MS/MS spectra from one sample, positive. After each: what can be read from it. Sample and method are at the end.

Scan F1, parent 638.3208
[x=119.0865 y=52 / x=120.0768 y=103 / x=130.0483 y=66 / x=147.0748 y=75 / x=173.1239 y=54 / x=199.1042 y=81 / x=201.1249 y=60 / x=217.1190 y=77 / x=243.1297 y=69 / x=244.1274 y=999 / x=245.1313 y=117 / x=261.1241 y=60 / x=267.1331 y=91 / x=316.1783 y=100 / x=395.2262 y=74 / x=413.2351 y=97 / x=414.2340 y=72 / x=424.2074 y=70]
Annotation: Level 4: C36H40FN7O3 | [M+H]+. Observed at 208 s.
Peaks:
  413.2351 C28H30FN2+
  395.2262 C24H31N2O3+
  147.0748 C5H11N2O3+
  130.0483 C5H8NO3+
  119.0865 C6H12FO+

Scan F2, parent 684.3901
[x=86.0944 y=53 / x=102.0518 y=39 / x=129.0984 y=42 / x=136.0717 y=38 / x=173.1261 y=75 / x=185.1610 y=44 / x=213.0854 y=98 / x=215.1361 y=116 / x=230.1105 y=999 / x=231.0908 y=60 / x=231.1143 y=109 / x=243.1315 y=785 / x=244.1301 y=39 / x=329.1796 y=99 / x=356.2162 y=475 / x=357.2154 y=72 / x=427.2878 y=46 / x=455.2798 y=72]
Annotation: Ion C31H54N7O10+, likely [M+H]+ of C31H53N7O10; structure open. Class: Carboxylic acids and derivatives. Confidence 0.92. Observed at 209 s.
Peaks:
  215.1361 C10H19N2O3+
  173.1261 C8H17N2O2+
  86.0944 C5H12N+

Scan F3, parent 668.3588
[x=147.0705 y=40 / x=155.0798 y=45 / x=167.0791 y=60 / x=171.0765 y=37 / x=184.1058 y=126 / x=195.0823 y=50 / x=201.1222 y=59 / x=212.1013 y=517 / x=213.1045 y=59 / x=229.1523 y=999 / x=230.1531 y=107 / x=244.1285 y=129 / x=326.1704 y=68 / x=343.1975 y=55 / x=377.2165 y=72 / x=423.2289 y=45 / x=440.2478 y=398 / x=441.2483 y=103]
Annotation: Ion C30H50N7O10+, likely [M+H]+ of C30H49N7O10; structure open. Class: Peptidomimetics. Confidence 0.96. Observed at 211 s.
Peaks:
  229.1523 C11H21N2O3+
  212.1013 C9H14N3O3+
  201.1222 C9H17N2O3+
  184.1058 C8H14N3O2+
  167.0791 C8H11N2O2+
  155.0798 C7H11N2O2+

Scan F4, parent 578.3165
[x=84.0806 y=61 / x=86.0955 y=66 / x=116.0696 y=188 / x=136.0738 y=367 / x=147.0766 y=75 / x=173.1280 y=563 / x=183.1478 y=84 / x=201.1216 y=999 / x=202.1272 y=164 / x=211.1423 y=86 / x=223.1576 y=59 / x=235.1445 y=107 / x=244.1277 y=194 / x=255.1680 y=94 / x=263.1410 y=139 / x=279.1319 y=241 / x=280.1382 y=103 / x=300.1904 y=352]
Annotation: Ion C28H44N5O8+, likely [M+H]+ of C28H43N5O8; structure open. Confidence 0.95. Observed at 213 s.
Peaks:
  279.1319 C14H19N2O4+
  263.1410 C19H19O+
  255.1680 C13H23N2O3+
  244.1277 C10H18N3O4+
  235.1445 C18H19+
  211.1423 C11H19N2O2+
  201.1216 C9H17N2O3+
  183.1478 C10H19N2O+
  173.1280 C8H17N2O2+
  147.0766 C5H11N2O3+
  136.0738 C8H10NO+
  116.0696 C5H10NO2+
  86.0955 C5H12N+
  84.0806 C5H10N+

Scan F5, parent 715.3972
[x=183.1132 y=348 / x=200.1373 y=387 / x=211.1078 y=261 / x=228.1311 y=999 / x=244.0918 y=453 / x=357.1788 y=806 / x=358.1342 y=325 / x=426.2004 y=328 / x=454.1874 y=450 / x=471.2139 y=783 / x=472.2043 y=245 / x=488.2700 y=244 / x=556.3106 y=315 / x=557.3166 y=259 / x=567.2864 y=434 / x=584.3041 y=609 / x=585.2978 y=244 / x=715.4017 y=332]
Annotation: Ion C31H55N8O11+, likely [M+H]+ of C31H54N8O11; structure open. Confidence 0.94. Observed at 220 s.
Peaks:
  426.2004 C16H32N3O10+
  228.1311 C10H18N3O3+
  200.1373 C9H18N3O2+

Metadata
Organism: Mus musculus
MS platform: maXis
Preparation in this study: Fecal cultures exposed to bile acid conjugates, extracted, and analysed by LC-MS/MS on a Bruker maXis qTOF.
Method: LC-MS maXis
Material: fecal culture
Treatment: Ile-conjugated bile acid
Dose: 5 uM
Dataset: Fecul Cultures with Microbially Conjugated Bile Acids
